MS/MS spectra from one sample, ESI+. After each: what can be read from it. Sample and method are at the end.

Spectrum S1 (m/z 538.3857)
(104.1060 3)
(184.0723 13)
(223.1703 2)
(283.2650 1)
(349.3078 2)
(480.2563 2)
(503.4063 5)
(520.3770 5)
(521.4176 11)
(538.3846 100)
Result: Fragments are those of a lysophosphatidylcholine. Mass fits LPC 19:0, C27H56NO7P, as [M+H]+. Branching and the place of the chain on the backbone are not determined. tR 2.9 min.
Assigned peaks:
  538.3846 C27H57NO7P+ (precursor)
  520.3770 C27H55NO6P+ (H2O lost)
  283.2650 C18H35O2+
  223.1703 C14H23O2+
  184.0723 C5H15NO4P+
  104.1060 C5H14NO+

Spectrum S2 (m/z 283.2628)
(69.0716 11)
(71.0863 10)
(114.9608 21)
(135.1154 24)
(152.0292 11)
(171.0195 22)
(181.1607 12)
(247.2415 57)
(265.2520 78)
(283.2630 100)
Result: Composition C18H35O2+; not identified further. Confidence 1.00. tR 3.1 min.
Assigned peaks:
  283.2630 C18H35O2+ (precursor)
  265.2520 C18H33O+ (H2O lost)
  247.2415 C18H31+ (2 H2O lost)
  71.0863 C5H11+

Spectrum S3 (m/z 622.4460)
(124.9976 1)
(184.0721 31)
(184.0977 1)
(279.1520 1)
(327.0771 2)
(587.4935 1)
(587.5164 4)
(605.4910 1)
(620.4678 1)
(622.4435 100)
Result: phosphatidylcholine; PC 24:0; C32H64NO8P; [M+H]+. Only the total of carbons and double bonds is known. tR 3.7 min.
Assigned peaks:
  622.4435 C32H65NO8P+ (precursor)
  184.0721 C5H15NO4P+

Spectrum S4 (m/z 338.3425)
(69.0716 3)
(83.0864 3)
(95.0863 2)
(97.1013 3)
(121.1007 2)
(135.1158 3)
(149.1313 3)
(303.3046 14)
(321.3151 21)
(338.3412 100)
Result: Composition C22H44NO+; not identified further. Confidence 1.00. tR 4.5 min.
Assigned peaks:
  338.3412 C22H44NO+ (precursor)
  321.3151 C22H41O+ (NH3 lost)
  303.3046 C22H39+ (H2O + NH3 lost)
  149.1313 C11H17+ (C11H27NO lost)
  135.1158 C10H15+
  121.1007 C9H13+
  97.1013 C7H13+
  95.0863 C7H11+
  83.0864 C6H11+

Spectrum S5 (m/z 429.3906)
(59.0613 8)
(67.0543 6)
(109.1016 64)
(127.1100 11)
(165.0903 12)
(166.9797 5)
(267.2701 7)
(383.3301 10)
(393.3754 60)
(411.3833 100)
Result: Likely formula C26H52O4 ([M+H]+, ion C26H53O4+). Confidence 0.99. tR 4.6 min.
Assigned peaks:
  411.3833 C26H51O3+ (H2O lost)
  393.3754 C26H49O2+ (2 H2O lost)
  109.1016 C8H13+
  67.0543 C5H7+

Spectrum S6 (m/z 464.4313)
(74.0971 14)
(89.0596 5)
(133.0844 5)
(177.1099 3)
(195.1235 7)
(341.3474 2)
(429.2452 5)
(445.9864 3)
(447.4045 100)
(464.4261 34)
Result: Likely formula C26H54O5 ([M+NH4]+, ion C26H58NO5+). Confidence 0.98. tR 4.6 min.
Possible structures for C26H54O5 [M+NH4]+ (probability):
  2-[2-[2-(2-octadecoxyethoxy)ethoxy]ethoxy]ethanol, CCCCCCCCCCCCCCCCCCOCCOCCOCCOCCO, p=46%
  none of these, p=54%
Assigned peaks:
  464.4261 C26H58NO5+ (precursor)
  447.4045 C26H55O5+ (NH3 lost)
  195.1235 C8H19O5+

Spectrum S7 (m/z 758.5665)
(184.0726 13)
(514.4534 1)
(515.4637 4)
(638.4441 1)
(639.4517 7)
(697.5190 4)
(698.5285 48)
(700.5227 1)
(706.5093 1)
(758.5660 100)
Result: [M+H]+ of PC 34:2, C42H80NO8P. Confidence 0.97. tR 5.1 min.
Assigned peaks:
  758.5660 C42H81NO8P+ (precursor)
  698.5285 C40H75O7P+•
  697.5190 C40H74O7P+ (C2H7NO lost)
  515.4637 C31H63O5+
  184.0726 C5H15NO4P+

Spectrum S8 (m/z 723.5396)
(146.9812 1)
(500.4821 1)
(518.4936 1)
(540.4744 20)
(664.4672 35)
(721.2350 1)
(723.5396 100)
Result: Likely formula C39H77N2O6P ([M+Na]+, ion C39H77N2NaO6P+). Confidence 0.97. tR 5.2 min.
Assigned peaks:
  723.5396 C39H77N2NaO6P+ (precursor)
  664.4672 C36H68NNaO6P+ (C3H9N lost)

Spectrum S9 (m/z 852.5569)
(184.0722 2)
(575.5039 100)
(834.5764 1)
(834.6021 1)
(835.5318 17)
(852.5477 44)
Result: PI 34:2, C43H79O13P, [M+NH4]+; phosphatidylinositol by its class-specific fragments. tR 5.3 min.
Assigned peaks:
  835.5318 C43H80O13P+ (NH3 lost)
  575.5039 C37H67O4+

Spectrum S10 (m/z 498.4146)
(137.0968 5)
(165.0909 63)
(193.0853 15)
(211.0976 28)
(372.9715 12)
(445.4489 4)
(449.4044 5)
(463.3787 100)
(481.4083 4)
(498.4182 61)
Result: Likely formula C29H52O5 ([M+NH4]+, ion C29H56NO5+). Confidence 0.97. tR 5.5 min.
Assigned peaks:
  498.4182 C29H56NO5+ (precursor)
  463.3787 C29H51O4+ (H2O + NH3 lost)
  211.0976 C11H15O4+
  193.0853 C11H13O3+
  165.0909 C10H13O2+
  137.0968 C9H13O+

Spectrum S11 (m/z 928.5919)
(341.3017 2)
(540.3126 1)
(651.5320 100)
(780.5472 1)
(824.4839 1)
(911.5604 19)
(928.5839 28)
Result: Fragments are those of a phosphatidylinositol. Mass fits PI 40:6, C49H83O13P, as [M+NH4]+. tR 5.8 min.
Assigned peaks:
  928.5839 C49H87NO13P+ (precursor)
  911.5604 C49H84O13P+ (NH3 lost)

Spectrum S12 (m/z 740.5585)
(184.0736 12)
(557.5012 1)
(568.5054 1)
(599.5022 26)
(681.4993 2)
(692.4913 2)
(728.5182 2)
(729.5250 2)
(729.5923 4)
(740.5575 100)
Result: Composition C42H79NO7P+; not identified further. Confidence 0.91. tR 6.0 min.
Assigned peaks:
  740.5575 C42H79NO7P+ (precursor)
  599.5022 C39H67O4+ (C3H12NO3P lost)
  184.0736 C5H15NO4P+

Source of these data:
Sample metadata: method: reversed-phase LC-MS positive mode QTOF; run type: pooled QC
Title: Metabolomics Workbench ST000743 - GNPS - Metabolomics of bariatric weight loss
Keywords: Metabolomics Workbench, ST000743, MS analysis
